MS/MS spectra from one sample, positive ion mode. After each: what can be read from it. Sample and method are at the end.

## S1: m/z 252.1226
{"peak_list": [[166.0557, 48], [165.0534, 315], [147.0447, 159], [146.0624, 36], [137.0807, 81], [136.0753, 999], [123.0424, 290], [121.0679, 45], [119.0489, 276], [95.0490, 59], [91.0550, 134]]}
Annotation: Putatively Tyr-C4:0 (C13H17NO4, [M+H]+): CCCC(=O)NC(Cc1ccc(O)cc1)C(=O)O. RT 3.1 min.
Assigned peaks: 95.0490 = C6H7O+ (*c1ccc(O)cc1) | 119.0489 = C8H7O+ | 136.0753 = C8H10NO+ tyrosine immonium | 165.0534 = C9H9O3+ (*C(Cc1ccc(O)cc1)C(=O)O)

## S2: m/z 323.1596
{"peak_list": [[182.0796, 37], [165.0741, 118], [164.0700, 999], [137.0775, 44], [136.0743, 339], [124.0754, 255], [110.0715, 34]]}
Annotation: Composition C16H23N2O5+; not identified further. (p = 0.98). RT 3.4 min.
Assigned peaks: 124.0754 = C7H10NO+ | 136.0743 = C8H10NO+ | 164.0700 = C9H10NO2+

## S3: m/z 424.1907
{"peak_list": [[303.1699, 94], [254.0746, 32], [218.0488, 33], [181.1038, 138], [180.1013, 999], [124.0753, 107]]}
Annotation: Unassigned. RT 3.7 min.

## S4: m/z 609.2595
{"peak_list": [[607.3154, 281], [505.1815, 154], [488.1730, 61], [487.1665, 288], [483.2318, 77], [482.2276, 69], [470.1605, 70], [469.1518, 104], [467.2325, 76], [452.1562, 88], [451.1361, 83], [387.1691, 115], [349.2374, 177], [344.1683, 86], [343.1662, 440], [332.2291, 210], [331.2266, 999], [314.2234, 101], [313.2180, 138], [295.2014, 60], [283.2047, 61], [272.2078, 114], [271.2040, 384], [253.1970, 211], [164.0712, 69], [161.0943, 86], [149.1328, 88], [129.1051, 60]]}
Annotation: Unknown. RT 3.8 min.

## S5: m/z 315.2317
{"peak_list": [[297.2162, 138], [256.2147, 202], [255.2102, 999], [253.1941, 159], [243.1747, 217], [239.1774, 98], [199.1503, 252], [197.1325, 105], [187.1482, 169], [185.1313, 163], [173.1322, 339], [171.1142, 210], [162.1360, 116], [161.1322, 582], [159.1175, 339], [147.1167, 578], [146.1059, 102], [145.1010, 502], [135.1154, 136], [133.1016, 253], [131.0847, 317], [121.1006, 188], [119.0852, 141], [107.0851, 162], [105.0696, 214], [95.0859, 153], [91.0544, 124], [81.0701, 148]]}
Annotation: Composition C21H31O2+; not identified further. (p = 1.00). RT 3.8 min.
Assigned peaks: 81.0701 = C6H9+ | 91.0544 = C7H7+ | 95.0859 = C7H11+ | 105.0696 = C8H9+ | 107.0851 = C8H11+ | 119.0852 = C9H11+ | 121.1006 = C9H13+ | 131.0847 = C10H11+ | 133.1016 = C10H13+ | 145.1010 = C11H13+ | 147.1167 = C11H15+ | 161.1322 = C12H17+ | 173.1322 = C13H17+ | 185.1313 = C14H17+ | 187.1482 = C14H19+ | 197.1325 = C15H17+ | 239.1774 = C18H23+ loss of C3H8O2 | 243.1747 = C17H23O+ loss of C4H8O | 253.1941 = C19H25+ loss of C2H6O2 | 255.2102 = C19H27+ loss of C2H4O2
Candidates, with the chance of each: 0.30 17alpha-hydroxypregnenolone, CC(=O)C1(O)CCC2C3CC=C4CC(O)CCC4(C)C3CCC21C as [M+H-H2O]+ | 0.10 5beta-pregn-11-ene-3,20-dione, CC(=O)C1CCC2C3CCC4CC(=O)CCC4(C)C3C=CC12C as [M+H]+ | 0.60 not listed

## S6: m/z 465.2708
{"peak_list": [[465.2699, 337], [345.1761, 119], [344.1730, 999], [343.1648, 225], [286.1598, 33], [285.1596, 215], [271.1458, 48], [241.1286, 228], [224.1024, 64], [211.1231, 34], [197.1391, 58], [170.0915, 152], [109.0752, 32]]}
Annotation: Unknown. RT 3.9 min.

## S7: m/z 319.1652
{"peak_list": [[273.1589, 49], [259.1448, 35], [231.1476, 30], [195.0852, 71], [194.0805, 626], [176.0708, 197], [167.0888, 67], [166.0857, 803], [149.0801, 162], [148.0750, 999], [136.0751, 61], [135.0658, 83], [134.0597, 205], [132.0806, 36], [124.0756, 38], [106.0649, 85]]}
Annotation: Likely formula C17H22N2O4 ([M+H]+, ion C17H23N2O4+). (p = 0.88). RT 3.9 min.
Assigned peaks: 106.0649 = C7H8N+ | 134.0597 = C8H8NO+ | 136.0751 = C8H10NO+ | 148.0750 = C9H10NO+ | 166.0857 = C9H12NO2+ | 176.0708 = C10H10NO2+ | 194.0805 = C10H12NO3+ | 273.1589 = C16H21N2O2+ loss of CH2O2

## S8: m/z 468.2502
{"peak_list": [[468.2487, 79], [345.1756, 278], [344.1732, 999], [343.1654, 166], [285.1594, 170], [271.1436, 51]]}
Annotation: Composition C26H34N3O5+; not identified further. May be an in-source fragment. (p = 0.94). RT 4.0 min.
Assigned peaks: 271.1436 = C16H19N2O2+ | 285.1594 = C17H21N2O2+ | 343.1654 = C19H23N2O4+ | 344.1732 = C19H24N2O4+• | 468.2487 = C26H34N3O5+ (precursor)

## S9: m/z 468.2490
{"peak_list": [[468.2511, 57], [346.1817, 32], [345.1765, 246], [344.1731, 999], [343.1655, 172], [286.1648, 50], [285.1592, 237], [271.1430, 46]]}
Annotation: Composition C26H34N3O5+; not identified further. May be an in-source fragment. (p = 0.93). RT 4.0 min.
Assigned peaks: 271.1430 = C16H19N2O2+ | 285.1592 = C17H21N2O2+ | 343.1655 = C19H23N2O4+ | 344.1731 = C19H24N2O4+• | 468.2511 = C26H34N3O5+ (precursor)

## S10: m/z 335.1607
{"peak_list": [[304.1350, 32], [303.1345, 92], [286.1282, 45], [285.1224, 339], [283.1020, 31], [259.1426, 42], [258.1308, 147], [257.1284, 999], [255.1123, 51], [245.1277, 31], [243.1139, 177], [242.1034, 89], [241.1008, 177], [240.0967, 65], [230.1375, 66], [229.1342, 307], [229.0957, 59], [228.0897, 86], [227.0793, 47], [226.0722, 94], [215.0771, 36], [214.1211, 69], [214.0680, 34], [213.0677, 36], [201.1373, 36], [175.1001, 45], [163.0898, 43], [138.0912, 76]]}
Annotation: Likely formula C17H22N2O5 ([M+H]+, ion C17H23N2O5+). (p = 0.93). RT 4.0 min.
Assigned peaks: 138.0912 = C8H12NO+ | 214.1211 = C14H16NO+ | 229.0957 = C13H13N2O2+ | 255.1123 = C15H15N2O2+ loss of C2H8O3 | 257.1284 = C15H17N2O2+ loss of C2H6O3 | 259.1426 = C15H19N2O2+ loss of C2H4O3 | 285.1224 = C16H17N2O3+ loss of CH6O2

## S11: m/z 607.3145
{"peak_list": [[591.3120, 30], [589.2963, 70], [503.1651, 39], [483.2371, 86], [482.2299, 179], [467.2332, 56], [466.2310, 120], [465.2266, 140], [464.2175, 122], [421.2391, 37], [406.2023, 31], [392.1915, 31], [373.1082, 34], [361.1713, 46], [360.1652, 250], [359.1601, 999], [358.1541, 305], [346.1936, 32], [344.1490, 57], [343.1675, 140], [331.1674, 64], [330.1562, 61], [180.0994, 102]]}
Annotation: Likely formula C33H42N4O7 ([M+H]+, ion C33H43N4O7+). (p = 0.91). RT 4.0 min.
Assigned peaks: 331.1674 = C23H23O2+ | 343.1675 = C24H23O2+ | 344.1490 = C19H22NO5+ | 358.1541 = C22H20N3O2+ | 359.1601 = C19H23N2O5+ | 464.2175 = C26H30N3O5+ | 465.2266 = C28H33O6+ | 466.2310 = C26H32N3O5+ | 482.2299 = C31H32NO4+ | 483.2371 = C28H35O7+

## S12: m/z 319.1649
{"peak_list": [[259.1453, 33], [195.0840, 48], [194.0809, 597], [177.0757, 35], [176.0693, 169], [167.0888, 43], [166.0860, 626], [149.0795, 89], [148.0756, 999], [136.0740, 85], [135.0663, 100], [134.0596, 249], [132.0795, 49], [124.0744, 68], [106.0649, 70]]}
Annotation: Likely formula C17H22N2O4 ([M+H]+, ion C17H23N2O4+). (p = 0.88). RT 4.0 min.
Assigned peaks: 106.0649 = C7H8N+ | 124.0744 = C7H10NO+ | 132.0795 = C9H10N+ | 134.0596 = C8H8NO+ | 148.0756 = C9H10NO+ | 166.0860 = C9H12NO2+ | 176.0693 = C10H10NO2+ | 194.0809 = C10H12NO3+

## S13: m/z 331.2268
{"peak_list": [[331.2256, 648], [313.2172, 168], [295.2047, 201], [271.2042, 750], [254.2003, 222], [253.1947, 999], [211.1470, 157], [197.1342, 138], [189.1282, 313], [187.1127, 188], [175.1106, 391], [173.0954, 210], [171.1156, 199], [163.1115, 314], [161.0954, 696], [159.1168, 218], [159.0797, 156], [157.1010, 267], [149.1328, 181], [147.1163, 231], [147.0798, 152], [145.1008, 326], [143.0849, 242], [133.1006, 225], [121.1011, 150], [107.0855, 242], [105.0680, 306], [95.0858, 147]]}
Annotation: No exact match. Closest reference: 7-hydroxy-1,4a-dimethyl-9-oxo-7-propan-2-yl-2,3,4,4b,5,6,10,10a-octahydrophenanthrene-1-carboxylic acid, CC(C)C1(O)C=C2C(=O)CC3C(C)(C(=O)O)CCCC3(C)C2CC1 ([M+H-H2O]+ 317.2111), shifted by +14.0157 (+CH2). That gives C21H31O3+. The link is tentative. RT 4.4 min.
Assigned peaks: 95.0858 = C7H11+ | 107.0855 = C8H11+ | 121.1011 = C9H13+ | 133.1006 = C10H13+ | 143.0849 = C11H11+ | 145.1008 = C11H13+ | 147.0798 = C10H11O+ | 147.1163 = C11H15+ | 157.1010 = C12H13+ | 159.0797 = C11H11O+ | 159.1168 = C12H15+ | 161.0954 = C11H13O+ | 163.1115 = C11H15O+ | 171.1156 = C13H15+ | 173.0954 = C12H13O+ | 175.1106 = C12H15O+ | 211.1470 = C16H19+ | 253.1947 = C19H25+ loss of C2H6O3 | 271.2042 = C19H27O+ loss of C2H4O2 | 331.2256 = C21H31O3+ (precursor)

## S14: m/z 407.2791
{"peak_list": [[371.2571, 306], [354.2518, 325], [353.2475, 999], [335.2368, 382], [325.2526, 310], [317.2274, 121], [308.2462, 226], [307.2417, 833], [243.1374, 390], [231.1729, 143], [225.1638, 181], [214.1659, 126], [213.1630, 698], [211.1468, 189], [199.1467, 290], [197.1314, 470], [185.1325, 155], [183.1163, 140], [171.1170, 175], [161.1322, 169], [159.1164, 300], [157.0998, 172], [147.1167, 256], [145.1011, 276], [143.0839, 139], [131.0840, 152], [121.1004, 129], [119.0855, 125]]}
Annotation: C24H38O5, seen as [M+H]+. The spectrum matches 3-alpha-7-beta-12-keto, CC(CCC(=O)O)C1CCC2C3C(O)CC4CC(O)CCC4(C)C3CC(=O)C12C (MSI level 2). RT 4.5 min.
Assigned peaks: 119.0855 = C9H11+ | 121.1004 = C9H13+ | 145.1011 = C11H13+ | 147.1167 = C11H15+ | 157.0998 = C12H13+ | 159.1164 = C12H15+ | 161.1322 = C12H17+ | 171.1170 = C13H15+ | 183.1163 = C14H15+ | 185.1325 = C14H17+ | 197.1314 = C15H17+ | 199.1467 = C15H19+ | 211.1468 = C16H19+ | 213.1630 = C16H21+ | 231.1729 = C16H23O+ | 307.2417 = C23H31+ | 325.2526 = C23H33O+ loss of CH6O4 | 335.2368 = C24H31O+ loss of H8O4 | 353.2475 = C24H33O2+ loss of 3 H2O | 371.2571 = C24H35O3+ loss of 2 H2O

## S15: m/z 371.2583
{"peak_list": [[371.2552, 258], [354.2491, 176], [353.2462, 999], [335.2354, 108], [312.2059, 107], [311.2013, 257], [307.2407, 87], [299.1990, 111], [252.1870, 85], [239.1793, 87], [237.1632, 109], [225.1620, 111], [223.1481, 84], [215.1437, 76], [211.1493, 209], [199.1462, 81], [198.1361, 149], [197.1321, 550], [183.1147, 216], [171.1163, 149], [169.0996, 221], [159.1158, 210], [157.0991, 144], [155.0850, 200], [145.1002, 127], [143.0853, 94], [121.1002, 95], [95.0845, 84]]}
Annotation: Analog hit: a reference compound | CC(CCC(=O)O)C1CCC2(O)C3C(O)CC4CC(O)CCC4(C)C3CCC12C | [M+H-2H2O]+ | delta -2.0157 | -H2. Ion formula C24H35O3+. The formula is firmer than the structure. Co-elutes with S14, which gives this ion as a fragment: possibly formed in the source. RT 4.5 min.
Assigned peaks: 95.0845 = C7H11+ | 121.1002 = C9H13+ | 143.0853 = C11H11+ | 145.1002 = C11H13+ | 155.0850 = C12H11+ | 159.1158 = C12H15+ | 169.0996 = C13H13+ | 171.1163 = C13H15+ | 197.1321 = C15H17+ | 225.1620 = C17H21+ | 237.1632 = C18H21+ | 239.1793 = C18H23+ | 299.1990 = C20H27O2+ loss of C4H8O | 335.2354 = C24H31O+ loss of 2 H2O | 353.2462 = C24H33O2+ loss of H2O | 371.2552 = C24H35O3+ (precursor)

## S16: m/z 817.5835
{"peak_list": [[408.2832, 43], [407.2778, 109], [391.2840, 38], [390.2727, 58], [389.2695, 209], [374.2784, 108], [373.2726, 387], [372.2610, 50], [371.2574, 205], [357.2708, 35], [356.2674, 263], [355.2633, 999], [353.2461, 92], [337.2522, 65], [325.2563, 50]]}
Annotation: Composition C48H81O10+; not identified further. (p = 1.00). RT 4.7 min.
Assigned peaks: 337.2522 = C24H33O+ | 353.2461 = C24H33O2+ | 355.2633 = C24H35O2+ | 371.2574 = C24H35O3+ | 373.2726 = C24H37O3+ | 407.2778 = C24H39O5+
Candidates for C24H40O5 [2M+H]+, with the chance of each: 0.30 Muricholic acid, CC(CCC(=O)O)C1CCC2C3C(O)C(O)C4CC(O)CCC4(C)C3CCC12C | 0.07 CC(CCC(=O)O)C1CCC2C3C(O)CC4CC(O)CCC4(C)C3C(O)CC12C | 0.63 not listed

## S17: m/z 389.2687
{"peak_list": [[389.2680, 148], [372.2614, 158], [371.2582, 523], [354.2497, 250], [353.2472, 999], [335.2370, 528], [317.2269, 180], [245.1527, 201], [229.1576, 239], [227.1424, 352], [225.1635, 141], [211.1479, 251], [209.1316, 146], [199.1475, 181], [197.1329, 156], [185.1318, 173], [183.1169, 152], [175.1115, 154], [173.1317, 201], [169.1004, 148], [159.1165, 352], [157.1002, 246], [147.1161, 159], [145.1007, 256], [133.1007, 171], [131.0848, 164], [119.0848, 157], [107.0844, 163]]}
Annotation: Composition C24H37O4+; not identified further. (p = 1.00). RT 4.7 min.
Assigned peaks: 107.0844 = C8H11+ | 119.0848 = C9H11+ | 131.0848 = C10H11+ | 133.1007 = C10H13+ | 145.1007 = C11H13+ | 147.1161 = C11H15+ | 157.1002 = C12H13+ | 159.1165 = C12H15+ | 169.1004 = C13H13+ | 173.1317 = C13H17+ | 175.1115 = C12H15O+ | 183.1169 = C14H15+ | 185.1318 = C14H17+ | 199.1475 = C15H19+ | 209.1316 = C16H17+ | 211.1479 = C16H19+ | 225.1635 = C17H21+ | 227.1424 = C16H19O+ | 229.1576 = C16H21O+ | 245.1527 = C16H21O2+ | 317.2269 = C24H29+ loss of H8O4 | 335.2370 = C24H31O+ loss of 3 H2O | 353.2472 = C24H33O2+ loss of 2 H2O | 371.2582 = C24H35O3+ loss of H2O | 389.2680 = C24H37O4+ (precursor)

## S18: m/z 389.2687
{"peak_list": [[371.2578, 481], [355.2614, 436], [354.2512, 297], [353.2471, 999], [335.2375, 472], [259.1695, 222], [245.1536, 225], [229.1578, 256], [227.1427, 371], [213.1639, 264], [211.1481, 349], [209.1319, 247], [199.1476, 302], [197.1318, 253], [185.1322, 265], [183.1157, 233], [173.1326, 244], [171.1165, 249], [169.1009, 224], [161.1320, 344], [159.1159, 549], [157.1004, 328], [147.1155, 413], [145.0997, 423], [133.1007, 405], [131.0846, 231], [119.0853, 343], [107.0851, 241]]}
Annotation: Composition C24H37O4+; not identified further. (p = 1.00). RT 4.8 min.
Assigned peaks: 107.0851 = C8H11+ | 119.0853 = C9H11+ | 131.0846 = C10H11+ | 133.1007 = C10H13+ | 145.0997 = C11H13+ | 147.1155 = C11H15+ | 157.1004 = C12H13+ | 159.1159 = C12H15+ | 161.1320 = C12H17+ | 169.1009 = C13H13+ | 171.1165 = C13H15+ | 173.1326 = C13H17+ | 183.1157 = C14H15+ | 185.1322 = C14H17+ | 197.1318 = C15H17+ | 199.1476 = C15H19+ | 209.1319 = C16H17+ | 211.1481 = C16H19+ | 213.1639 = C16H21+ | 227.1427 = C16H19O+ | 229.1578 = C16H21O+ | 245.1536 = C16H21O2+ | 259.1695 = C17H23O2+ | 353.2471 = C24H33O2+ loss of 2 H2O | 371.2578 = C24H35O3+ loss of H2O

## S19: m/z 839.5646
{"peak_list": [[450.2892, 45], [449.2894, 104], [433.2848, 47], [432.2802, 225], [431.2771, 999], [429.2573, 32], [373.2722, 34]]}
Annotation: Composition C48H80NaO10+; not identified further. Likely class: Steroids and steroid derivatives. (p = 1.00). RT 4.8 min.
Assigned peaks: 449.2894 = C26H41O6+

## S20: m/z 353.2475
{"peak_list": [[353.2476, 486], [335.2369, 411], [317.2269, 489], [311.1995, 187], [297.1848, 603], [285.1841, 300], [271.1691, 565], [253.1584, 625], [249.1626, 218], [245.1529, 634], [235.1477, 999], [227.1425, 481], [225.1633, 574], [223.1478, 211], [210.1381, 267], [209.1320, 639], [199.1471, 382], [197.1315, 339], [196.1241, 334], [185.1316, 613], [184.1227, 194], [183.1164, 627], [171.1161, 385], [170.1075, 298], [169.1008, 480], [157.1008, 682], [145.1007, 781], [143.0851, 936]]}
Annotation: Composition C24H33O2+; not identified further. May be an in-source fragment. (p = 1.00). RT 5.0 min.
Assigned peaks: 143.0851 = C11H11+ | 145.1007 = C11H13+ | 157.1008 = C12H13+ | 169.1008 = C13H13+ | 170.1075 = C13H14+• | 171.1161 = C13H15+ | 183.1164 = C14H15+ | 185.1316 = C14H17+ | 196.1241 = C15H16+• | 197.1315 = C15H17+ | 199.1471 = C15H19+ | 209.1320 = C16H17+ | 223.1478 = C17H19+ | 225.1633 = C17H21+ | 227.1425 = C16H19O+ | 235.1477 = C18H19+ | 245.1529 = C16H21O2+ | 249.1626 = C19H21+ | 253.1584 = C18H21O+ | 271.1691 = C18H23O2+ loss of C6H10 | 285.1841 = C19H25O2+ loss of C5H8 | 297.1848 = C20H25O2+ loss of C4H8 | 311.1995 = C21H27O2+ loss of C3H6 | 317.2269 = C24H29+ loss of 2 H2O | 335.2369 = C24H31O+ loss of H2O | 353.2476 = C24H33O2+ (precursor)

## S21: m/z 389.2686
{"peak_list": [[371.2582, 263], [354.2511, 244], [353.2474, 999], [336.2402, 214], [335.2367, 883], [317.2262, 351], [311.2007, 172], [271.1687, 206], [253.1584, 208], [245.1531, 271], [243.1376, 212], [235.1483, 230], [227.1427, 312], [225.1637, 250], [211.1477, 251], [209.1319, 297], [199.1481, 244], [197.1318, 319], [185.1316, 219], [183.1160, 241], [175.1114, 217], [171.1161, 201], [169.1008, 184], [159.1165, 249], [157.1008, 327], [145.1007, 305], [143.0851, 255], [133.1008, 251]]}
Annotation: Composition C24H37O4+; not identified further. (p = 1.00). RT 5.0 min.
Assigned peaks: 133.1008 = C10H13+ | 143.0851 = C11H11+ | 145.1007 = C11H13+ | 157.1008 = C12H13+ | 159.1165 = C12H15+ | 169.1008 = C13H13+ | 171.1161 = C13H15+ | 175.1114 = C12H15O+ | 183.1160 = C14H15+ | 185.1316 = C14H17+ | 197.1318 = C15H17+ | 199.1481 = C15H19+ | 209.1319 = C16H17+ | 211.1477 = C16H19+ | 225.1637 = C17H21+ | 227.1427 = C16H19O+ | 243.1376 = C16H19O2+ | 245.1531 = C16H21O2+ | 271.1687 = C18H23O2+ | 311.2007 = C21H27O2+ loss of C3H10O2 | 317.2262 = C24H29+ loss of H8O4 | 335.2367 = C24H31O+ loss of 3 H2O | 353.2474 = C24H33O2+ loss of 2 H2O | 371.2582 = C24H35O3+ loss of H2O

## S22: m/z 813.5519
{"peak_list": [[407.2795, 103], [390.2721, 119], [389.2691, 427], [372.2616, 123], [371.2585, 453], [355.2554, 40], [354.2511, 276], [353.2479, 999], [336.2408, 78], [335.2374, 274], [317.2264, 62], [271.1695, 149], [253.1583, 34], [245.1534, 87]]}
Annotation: Composition C48H77O10+; not identified further. (p = 1.00). RT 5.0 min.
Assigned peaks: 245.1534 = C16H21O2+ | 271.1695 = C18H23O2+ | 317.2264 = C24H29+ | 335.2374 = C24H31O+ | 353.2479 = C24H33O2+ | 371.2585 = C24H35O3+ | 389.2691 = C24H37O4+ | 407.2795 = C24H39O5+

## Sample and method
Organism: Acinonyx jubatus
Mass spectrometer: maXis
Material: feces
Time: DAY 52
Health: healthy
Treatment: diet change to new meat diet
Method: C18 positive ESI maXis
Data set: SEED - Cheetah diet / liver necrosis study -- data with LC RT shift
